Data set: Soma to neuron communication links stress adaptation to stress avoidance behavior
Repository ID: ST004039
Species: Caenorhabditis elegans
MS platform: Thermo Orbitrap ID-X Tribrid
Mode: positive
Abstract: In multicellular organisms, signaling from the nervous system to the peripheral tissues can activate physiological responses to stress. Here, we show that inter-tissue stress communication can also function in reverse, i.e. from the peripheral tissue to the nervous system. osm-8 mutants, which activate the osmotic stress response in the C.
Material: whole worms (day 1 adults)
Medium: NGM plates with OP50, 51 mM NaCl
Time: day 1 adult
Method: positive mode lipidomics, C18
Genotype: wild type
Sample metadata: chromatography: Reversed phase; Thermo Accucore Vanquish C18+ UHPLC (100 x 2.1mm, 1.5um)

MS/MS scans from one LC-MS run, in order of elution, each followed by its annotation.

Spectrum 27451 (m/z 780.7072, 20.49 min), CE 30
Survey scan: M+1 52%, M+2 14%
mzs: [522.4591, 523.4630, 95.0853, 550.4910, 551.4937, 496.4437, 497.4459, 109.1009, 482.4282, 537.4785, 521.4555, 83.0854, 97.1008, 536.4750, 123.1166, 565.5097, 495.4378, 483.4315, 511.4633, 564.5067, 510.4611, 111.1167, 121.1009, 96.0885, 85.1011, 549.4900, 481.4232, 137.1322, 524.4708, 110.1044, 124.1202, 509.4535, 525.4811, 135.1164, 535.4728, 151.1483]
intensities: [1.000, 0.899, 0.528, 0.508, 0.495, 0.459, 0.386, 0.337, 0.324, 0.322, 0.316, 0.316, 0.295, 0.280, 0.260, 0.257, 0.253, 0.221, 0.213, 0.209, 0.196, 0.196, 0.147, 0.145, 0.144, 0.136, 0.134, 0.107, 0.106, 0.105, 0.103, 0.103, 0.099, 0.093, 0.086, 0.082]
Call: Level 3: TG 45:1 | C48H90O6 | [M+NH4]+.

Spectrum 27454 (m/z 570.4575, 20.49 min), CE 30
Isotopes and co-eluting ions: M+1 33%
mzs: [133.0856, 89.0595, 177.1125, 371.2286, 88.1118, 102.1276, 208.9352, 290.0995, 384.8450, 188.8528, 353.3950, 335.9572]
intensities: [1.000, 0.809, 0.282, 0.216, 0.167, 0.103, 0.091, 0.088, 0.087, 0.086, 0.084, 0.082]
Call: C29H64NO9+; most likely C29H60O9 as [M+NH4]+. No structure assigned.
Chance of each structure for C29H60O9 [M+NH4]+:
  CCCCCCCCCCCC(C)OCCOCCOCCOCCOCCOCCOCCOCCO, p=26%
  CCCCCCCCCCCCCOCCOCCOCCOCCOCCOCCOCCOCCO, p=14%
  CCCCCCCCCCC(CC)OCCOCCOCCOCCOCCOCCOCCOCCO (in silico), p=4%
  CCCCCCC(CCCCCC)OCCOCCOCCOCCOCCOCCOCCOCCO (in silico), p=3%
  other, p=53%

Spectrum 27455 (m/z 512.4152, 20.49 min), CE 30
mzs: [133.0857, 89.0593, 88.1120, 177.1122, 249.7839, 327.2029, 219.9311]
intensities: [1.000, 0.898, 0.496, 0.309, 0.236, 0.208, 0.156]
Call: Ion formula C26H58NO8+; adduct and structure open. Likely class: Organooxygen compounds.

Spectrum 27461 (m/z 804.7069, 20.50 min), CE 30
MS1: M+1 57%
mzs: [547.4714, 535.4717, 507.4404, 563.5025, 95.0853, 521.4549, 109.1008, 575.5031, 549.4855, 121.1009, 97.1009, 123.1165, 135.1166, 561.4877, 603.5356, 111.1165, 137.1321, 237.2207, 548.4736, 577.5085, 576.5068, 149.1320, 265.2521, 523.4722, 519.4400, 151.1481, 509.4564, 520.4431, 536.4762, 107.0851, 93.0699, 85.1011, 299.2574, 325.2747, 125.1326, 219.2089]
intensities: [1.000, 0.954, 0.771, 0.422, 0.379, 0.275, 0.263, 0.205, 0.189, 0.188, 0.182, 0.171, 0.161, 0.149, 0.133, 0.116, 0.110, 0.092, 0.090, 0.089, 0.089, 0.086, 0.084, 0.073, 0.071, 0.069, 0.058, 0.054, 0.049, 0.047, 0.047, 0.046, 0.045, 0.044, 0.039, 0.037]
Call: [M+NH4]+ of TG 47:3, C50H90O6 (rule-based lipid annotation). Sum composition; the individual chains are not resolved.

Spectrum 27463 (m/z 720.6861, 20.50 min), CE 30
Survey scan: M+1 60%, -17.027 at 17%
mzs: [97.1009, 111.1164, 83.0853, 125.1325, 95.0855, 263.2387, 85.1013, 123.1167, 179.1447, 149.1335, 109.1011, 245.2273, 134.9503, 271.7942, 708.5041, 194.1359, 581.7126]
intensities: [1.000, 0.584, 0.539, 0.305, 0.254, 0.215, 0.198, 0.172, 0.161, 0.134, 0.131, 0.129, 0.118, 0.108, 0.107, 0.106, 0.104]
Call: Ion formula C46H90NO4+; adduct and structure open.

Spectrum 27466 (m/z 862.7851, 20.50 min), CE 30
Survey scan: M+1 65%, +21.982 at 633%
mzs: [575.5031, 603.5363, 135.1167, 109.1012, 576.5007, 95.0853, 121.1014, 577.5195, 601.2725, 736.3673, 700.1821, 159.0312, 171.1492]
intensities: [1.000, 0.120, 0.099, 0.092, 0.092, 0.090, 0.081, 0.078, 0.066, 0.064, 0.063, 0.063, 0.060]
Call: triacylglycerol; TG 51:2; C54H100O6; [M+NH4]+.

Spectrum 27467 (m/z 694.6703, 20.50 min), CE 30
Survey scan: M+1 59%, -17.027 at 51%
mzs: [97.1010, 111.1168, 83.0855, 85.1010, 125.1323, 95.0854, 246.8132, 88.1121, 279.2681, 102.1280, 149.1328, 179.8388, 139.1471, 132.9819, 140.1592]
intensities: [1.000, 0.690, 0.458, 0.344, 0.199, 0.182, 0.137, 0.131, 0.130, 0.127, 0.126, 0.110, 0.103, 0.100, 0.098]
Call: Ion formula C44H88NO4+; adduct and structure open.

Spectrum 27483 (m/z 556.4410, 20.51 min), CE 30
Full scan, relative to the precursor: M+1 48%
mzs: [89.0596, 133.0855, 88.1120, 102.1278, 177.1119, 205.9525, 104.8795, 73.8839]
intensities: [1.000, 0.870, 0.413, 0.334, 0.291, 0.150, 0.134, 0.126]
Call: Ion formula C28H62NO9+; adduct and structure open. Likely class: Organooxygen compounds.

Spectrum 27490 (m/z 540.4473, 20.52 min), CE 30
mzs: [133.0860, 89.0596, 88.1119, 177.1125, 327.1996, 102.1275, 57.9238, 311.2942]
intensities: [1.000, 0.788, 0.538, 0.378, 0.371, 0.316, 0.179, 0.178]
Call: Ion formula C28H62NO8+; adduct and structure open. Likely class: Organooxygen compounds.

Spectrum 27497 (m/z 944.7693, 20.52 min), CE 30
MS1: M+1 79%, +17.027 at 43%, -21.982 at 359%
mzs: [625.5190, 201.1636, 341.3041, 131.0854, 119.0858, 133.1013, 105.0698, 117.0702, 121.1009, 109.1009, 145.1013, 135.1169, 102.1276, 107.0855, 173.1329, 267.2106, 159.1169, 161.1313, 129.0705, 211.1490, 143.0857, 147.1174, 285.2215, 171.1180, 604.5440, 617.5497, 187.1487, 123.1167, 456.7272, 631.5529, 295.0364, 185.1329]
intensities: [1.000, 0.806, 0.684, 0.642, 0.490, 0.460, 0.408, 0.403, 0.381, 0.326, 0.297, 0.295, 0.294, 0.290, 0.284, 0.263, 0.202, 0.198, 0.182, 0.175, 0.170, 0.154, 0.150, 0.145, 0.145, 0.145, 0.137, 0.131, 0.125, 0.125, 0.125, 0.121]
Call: Ion formula C61H102NO6+; adduct and structure open. Likely class: Glycerolipids.

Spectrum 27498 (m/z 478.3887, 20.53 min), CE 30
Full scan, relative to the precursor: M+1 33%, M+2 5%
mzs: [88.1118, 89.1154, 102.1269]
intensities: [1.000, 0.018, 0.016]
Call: Ion formula C29H52NO4+; adduct and structure open.

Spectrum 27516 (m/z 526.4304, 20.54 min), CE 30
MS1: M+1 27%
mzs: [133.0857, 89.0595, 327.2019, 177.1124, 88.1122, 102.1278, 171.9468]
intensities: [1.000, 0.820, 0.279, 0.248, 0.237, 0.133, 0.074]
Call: Ion formula C27H60NO8+; adduct and structure open. Likely class: Organooxygen compounds.

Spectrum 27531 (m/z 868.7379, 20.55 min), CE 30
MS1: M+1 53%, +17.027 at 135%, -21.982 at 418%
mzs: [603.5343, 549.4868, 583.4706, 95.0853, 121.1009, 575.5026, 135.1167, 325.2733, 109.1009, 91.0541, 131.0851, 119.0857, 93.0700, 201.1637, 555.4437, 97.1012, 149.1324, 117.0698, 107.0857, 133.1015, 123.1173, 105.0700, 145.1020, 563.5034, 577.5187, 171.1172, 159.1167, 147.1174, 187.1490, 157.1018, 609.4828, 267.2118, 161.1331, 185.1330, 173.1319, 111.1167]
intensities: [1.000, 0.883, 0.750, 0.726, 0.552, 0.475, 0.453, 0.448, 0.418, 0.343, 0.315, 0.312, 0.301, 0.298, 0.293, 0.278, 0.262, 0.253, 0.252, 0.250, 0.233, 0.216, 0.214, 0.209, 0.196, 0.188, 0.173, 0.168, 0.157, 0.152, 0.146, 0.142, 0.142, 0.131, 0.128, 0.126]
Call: C55H98NO6+; most likely C55H94O6 as [M+NH4]+. No structure assigned. Likely class: Glycerolipids.

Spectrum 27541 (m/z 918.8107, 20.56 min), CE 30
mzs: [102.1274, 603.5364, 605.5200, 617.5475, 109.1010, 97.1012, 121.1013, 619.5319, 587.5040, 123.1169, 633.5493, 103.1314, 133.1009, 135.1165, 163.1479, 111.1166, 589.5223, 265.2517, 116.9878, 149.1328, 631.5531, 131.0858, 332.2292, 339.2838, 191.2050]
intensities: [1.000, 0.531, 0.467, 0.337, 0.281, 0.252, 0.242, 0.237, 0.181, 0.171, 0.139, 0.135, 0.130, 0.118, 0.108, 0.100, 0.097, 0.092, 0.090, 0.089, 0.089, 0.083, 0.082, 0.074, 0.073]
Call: Ion formula C57H108NO7+; adduct and structure open. Likely class: Glycerolipids.

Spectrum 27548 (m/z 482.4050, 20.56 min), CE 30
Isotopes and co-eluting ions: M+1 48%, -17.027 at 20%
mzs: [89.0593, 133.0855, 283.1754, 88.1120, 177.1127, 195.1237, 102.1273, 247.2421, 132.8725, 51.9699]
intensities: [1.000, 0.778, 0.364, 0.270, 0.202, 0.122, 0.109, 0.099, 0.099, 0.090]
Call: Ion formula C25H56NO7+; adduct and structure open. Likely class: Organooxygen compounds.

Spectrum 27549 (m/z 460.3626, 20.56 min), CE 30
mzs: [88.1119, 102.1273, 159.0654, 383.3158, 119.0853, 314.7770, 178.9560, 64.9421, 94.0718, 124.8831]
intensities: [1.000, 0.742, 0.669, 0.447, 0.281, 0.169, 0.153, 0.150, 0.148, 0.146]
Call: Ion formula C25H50NO6+; adduct and structure open.

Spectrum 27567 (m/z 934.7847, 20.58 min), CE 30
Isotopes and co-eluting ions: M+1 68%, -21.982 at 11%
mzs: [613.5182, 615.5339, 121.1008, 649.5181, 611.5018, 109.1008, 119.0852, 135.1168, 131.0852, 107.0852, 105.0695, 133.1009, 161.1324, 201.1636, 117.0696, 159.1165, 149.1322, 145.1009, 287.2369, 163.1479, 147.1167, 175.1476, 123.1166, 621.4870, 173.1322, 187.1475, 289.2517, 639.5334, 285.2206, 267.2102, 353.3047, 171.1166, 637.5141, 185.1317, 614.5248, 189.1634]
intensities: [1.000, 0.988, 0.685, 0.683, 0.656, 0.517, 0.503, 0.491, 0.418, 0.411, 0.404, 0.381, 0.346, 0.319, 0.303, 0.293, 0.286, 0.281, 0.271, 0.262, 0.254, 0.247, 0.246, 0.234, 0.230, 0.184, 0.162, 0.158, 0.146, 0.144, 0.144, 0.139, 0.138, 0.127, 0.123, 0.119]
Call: [M+NH4]+ of TG 57:8, C60H100O6 (rule-based lipid annotation). Only the total of carbons and double bonds is known.

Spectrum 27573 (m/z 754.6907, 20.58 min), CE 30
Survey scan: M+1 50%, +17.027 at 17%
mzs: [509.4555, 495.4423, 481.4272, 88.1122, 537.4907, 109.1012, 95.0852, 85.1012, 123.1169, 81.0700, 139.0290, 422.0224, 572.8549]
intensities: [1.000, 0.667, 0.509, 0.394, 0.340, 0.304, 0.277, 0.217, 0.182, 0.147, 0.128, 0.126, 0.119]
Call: Ion formula C46H92NO6+; adduct and structure open. Likely class: Glycerolipids.
